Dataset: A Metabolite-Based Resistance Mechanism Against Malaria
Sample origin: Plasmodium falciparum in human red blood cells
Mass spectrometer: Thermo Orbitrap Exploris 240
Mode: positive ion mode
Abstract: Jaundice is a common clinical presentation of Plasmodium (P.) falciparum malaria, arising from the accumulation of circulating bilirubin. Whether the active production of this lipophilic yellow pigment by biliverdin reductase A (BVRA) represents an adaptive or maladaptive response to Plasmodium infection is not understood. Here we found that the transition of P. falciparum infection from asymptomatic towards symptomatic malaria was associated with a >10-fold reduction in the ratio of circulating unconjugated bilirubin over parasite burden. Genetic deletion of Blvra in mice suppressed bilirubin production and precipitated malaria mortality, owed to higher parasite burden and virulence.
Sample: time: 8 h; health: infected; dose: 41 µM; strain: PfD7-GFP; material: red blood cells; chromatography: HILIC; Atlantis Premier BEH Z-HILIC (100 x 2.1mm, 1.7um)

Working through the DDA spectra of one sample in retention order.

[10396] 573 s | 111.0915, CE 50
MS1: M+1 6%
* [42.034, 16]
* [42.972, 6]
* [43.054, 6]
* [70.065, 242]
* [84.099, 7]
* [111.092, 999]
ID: The ion is C6H11N2+.
Peak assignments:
  111.092: C6H11N2+ (precursor)
  70.065: C4H8N+ (loss of C2H3N)
  42.034: C2H4N+ (loss of C4H7N)

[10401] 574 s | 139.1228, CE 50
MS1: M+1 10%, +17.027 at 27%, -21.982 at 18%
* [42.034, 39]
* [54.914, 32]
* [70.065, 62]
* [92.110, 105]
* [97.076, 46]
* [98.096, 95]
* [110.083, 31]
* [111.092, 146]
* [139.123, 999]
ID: The ion is C8H15N2+.
Peak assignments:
  139.123: C8H15N2+ (precursor)
  111.092: C6H11N2+ (loss of C2H4)
  98.096: C6H12N+ (loss of C2H3N)
  97.076: C5H9N2+ (loss of C3H6)
  70.065: C4H8N+ (loss of C4H7N)
  42.034: C2H4N+ (loss of C6H11N)

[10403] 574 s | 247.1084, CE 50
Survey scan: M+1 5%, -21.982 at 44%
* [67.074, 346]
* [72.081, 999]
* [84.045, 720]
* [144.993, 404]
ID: The ion is C8H20N2NaO3S+. Class: Organic sulfonic acids and derivatives. Another ion of the same compound would help confirm this.
Peak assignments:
  144.993: C3H6NaO3S+
  84.045: C4H6NO+
  72.081: C4H10N+

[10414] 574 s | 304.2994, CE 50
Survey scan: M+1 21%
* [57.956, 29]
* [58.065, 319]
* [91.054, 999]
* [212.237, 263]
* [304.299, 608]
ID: [M]+ of C21H38N: Benzododecinium, CCCCCCCCCCCC[N+](C)(C)Cc1ccccc1, or an isomer much like it. Class: Benzene and substituted derivatives.
Peak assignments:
  304.299: C21H38N+ (precursor)
  212.237: C14H30N+ (loss of C7H8)
  91.054: C7H7+
  58.065: C3H8N+
Chance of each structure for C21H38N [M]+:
  0.97 Benzododecinium, CCCCCCCCCCCC[N+](C)(C)Cc1ccccc1
  0.03 none of these

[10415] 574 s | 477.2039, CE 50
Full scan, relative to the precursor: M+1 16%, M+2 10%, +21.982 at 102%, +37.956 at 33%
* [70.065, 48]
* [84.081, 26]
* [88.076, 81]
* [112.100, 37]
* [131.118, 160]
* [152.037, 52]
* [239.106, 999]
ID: The ion is C16H37N4O8S2+. Class: Diazinanes.
Peak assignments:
  152.037: C4H10NO3S+
  131.118: C6H15N2O+
  88.076: C4H10NO+
  70.065: C4H8N+

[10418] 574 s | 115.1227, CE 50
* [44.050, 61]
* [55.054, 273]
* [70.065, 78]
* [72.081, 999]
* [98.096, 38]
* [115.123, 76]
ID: Likely formula C6H14N2 ([M+H]+, ion C6H15N2+).
Peak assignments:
  115.123: C6H15N2+ (precursor)
  72.081: C4H10N+ (loss of C2H5N)
  70.065: C4H8N+ (loss of C2H7N)
  55.054: C4H7+ (loss of C2H8N2)
  44.050: C2H6N+ (loss of C4H9N)
Chance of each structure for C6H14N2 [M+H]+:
  0.05 2,4,5-trimethylimidazolidine, CC1NC(C)C(C)N1
  0.04 2-methyl-1,3-diazepane, CC1NCCCCN1
  0.04 N'-ethenylbutane-1,4-diamine, C=CNCCCCN
  0.03 2-(aziridin-1-yl)-2-methylpropan-1-amine, CC(C)(CN)N1CC1
  0.84 none of these

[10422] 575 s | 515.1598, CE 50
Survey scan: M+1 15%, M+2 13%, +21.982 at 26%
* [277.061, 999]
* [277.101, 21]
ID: The ion is C16H36KN4O8S2+. Another ion of the same compound would help confirm this.

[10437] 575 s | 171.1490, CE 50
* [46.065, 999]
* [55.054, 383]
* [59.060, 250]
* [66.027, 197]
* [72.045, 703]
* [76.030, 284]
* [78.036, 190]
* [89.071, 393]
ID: Likely formula C9H18N2O ([M+H]+, ion C9H19N2O+). Class: Organic carbonic acids and derivatives.
Peak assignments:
  89.071: C3H9N2O+ (loss of C6H10)
  76.030: C6H4+•
  72.045: C3H6NO+ (loss of C6H13N)
  59.060: C2H7N2+
  55.054: C4H7+
  46.065: C2H8N+
Chance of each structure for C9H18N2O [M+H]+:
  0.30 3-Cyclohexyl-1,1-dimethylurea, CN(C)C(=O)NC1CCCCC1
  0.70 none of these

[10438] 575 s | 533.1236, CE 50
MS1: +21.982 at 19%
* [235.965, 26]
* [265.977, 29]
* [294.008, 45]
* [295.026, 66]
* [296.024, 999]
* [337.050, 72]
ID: No confident match or formula.

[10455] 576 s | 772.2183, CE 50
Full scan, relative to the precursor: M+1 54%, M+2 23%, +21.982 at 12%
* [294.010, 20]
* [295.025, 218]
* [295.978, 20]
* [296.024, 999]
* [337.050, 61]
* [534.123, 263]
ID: Not annotated.

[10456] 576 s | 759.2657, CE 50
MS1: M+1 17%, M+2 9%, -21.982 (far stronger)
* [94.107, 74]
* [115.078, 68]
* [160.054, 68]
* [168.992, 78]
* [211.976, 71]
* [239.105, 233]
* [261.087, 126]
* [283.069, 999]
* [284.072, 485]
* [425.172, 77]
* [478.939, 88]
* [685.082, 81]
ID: Unknown.

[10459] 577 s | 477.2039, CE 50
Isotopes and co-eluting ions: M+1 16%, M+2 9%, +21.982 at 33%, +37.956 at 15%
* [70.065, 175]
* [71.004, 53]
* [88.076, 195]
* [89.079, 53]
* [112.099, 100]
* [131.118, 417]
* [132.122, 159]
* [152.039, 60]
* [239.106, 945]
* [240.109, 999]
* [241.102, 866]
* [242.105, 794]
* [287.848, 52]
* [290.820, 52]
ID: The ion is C16H37N4O8S2+. Class: Diazinanes.
Peak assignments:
  242.105: C8H20NO5S+
  241.102: C7H17N2O7+
  240.109: C9H22NO2S2+
  131.118: C6H15N2O+
  88.076: C4H10NO+
  70.065: C4H8N+

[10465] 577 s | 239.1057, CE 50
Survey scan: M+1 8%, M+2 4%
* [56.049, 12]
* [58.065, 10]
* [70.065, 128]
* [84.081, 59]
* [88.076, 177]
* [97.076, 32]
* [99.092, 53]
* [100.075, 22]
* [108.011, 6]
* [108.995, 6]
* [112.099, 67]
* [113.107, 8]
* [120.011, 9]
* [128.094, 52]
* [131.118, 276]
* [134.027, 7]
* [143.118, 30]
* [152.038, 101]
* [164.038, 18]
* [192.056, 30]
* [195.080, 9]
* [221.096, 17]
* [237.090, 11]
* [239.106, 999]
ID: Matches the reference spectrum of 4-(2-Hydroxyethyl)-1-piperazineethanesulfonic acid. Formula C8H18N2O4S, ion [M+H]+, structure O=S(=O)([O-])CCN1CC[NH+](CCO)CC1. Compound class: Diazinanes. May be an in-source fragment of 10456.
Peak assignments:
  239.106: C8H19N2O4S+ (precursor)
  221.096: C8H17N2O3S+ (loss of H2O)
  195.080: C6H15N2O3S+ (loss of C2H4O)
  164.038: C5H10NO3S+ (loss of C3H9NO)
  152.038: C4H10NO3S+ (loss of C4H9NO)
  143.118: C7H15N2O+ (loss of CH4O3S)
  131.118: C6H15N2O+
  100.075: C5H10NO+
  99.092: C5H11N2+
  97.076: C5H9N2+
  88.076: C4H10NO+
  84.081: C5H10N+
  70.065: C4H8N+
  58.065: C3H8N+

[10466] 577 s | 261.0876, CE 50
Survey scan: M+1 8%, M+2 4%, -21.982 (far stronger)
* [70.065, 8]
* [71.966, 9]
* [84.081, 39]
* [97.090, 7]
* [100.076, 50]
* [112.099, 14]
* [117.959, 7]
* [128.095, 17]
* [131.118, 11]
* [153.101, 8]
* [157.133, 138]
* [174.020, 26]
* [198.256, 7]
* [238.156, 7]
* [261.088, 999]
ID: [M+Na]+ of C8H18N2O4S: 4-(2-Hydroxyethyl)-1-piperazineethanesulfonic acid, O=S(=O)(O)CCN1CCN(CCO)CC1. Class: Diazinanes.
Peak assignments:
  261.088: C8H18N2NaO4S+ (precursor)
  174.020: C4H9NNaO3S+ (loss of C4H9NO)
  157.133: C8H17N2O+ (*CCN1CCN(CCO)CC1)
  131.118: C6H15N2O+ (*N1CCN(CCO)CC1)
  117.959: C2NO3S+
  100.076: C5H10NO+
  84.081: C5H10N+
  70.065: C4H8N+
Chance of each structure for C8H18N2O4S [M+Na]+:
  0.97 4-(2-Hydroxyethyl)-1-piperazineethanesulfonic acid, O=S(=O)(O)CCN1CCN(CCO)CC1
  0.03 none of these

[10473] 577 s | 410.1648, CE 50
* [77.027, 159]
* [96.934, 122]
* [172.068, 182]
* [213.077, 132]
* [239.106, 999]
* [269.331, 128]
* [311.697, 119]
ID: Not annotated.

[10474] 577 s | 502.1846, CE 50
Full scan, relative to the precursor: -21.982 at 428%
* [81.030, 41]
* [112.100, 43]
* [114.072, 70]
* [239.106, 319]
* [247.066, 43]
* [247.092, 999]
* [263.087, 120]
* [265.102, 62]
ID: Unassigned.

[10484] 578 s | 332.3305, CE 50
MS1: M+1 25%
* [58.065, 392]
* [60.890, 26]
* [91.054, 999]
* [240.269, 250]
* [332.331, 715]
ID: [M]+ of C23H42N: Benzyl-dimethyl-tetradecylammonium, CCCCCCCCCCCCCC[N+](C)(C)Cc1ccccc1, or an isomer much like it. Class: Benzene and substituted derivatives.
Peak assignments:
  332.331: C23H42N+ (precursor)
  240.269: C16H34N+ (loss of C7H8)
  91.054: C7H7+
  58.065: C3H8N+
Chance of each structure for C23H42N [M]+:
  0.96 Benzyl-dimethyl-tetradecylammonium, CCCCCCCCCCCCCC[N+](C)(C)Cc1ccccc1
  0.04 none of these

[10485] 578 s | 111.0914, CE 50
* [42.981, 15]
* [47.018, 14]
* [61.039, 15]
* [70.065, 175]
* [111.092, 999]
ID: The ion is C6H11N2+.
Peak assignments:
  111.092: C6H11N2+ (precursor)
  70.065: C4H8N+ (loss of C2H3N)

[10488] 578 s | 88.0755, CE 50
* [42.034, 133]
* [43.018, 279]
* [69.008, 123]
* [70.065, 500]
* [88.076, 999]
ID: The ion is C4H10NO+. May be an in-source fragment.
Peak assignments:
  88.076: C4H10NO+ (precursor)
  70.065: C4H8N+ (loss of H2O)
  43.018: C2H3O+ (loss of C2H7N)
  42.034: C2H4N+ (loss of C2H6O)

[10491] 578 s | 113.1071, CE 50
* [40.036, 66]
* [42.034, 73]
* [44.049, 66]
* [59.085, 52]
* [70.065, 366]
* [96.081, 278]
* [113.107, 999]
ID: The ion is C6H13N2+.
Peak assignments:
  113.107: C6H13N2+ (precursor)
  96.081: C6H10N+ (loss of NH3)
  70.065: C4H8N+ (loss of C2H5N)
  59.085: C4H11+ (loss of C2H2N2)
  44.049: C2H6N+ (loss of C4H7N)
  42.034: C2H4N+ (loss of C4H9N)
Chance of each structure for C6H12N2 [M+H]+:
  0.05 2,4,5-trimethyl-2,3-dihydro-1H-imidazole, CC1=C(C)NC(C)N1
  0.05 5,6-dimethyl-1,2,3,6-tetrahydropyrazine, CC1=NCCNC1C
  0.05 1,2,3,6,7,8-hexahydro-1,4-diazocine, C1=NCCNCCC1
  0.03 1-[(2R)-pyrrolidin-2-yl]ethanimine, CC(=N)C1CCCN1
  0.82 none of these
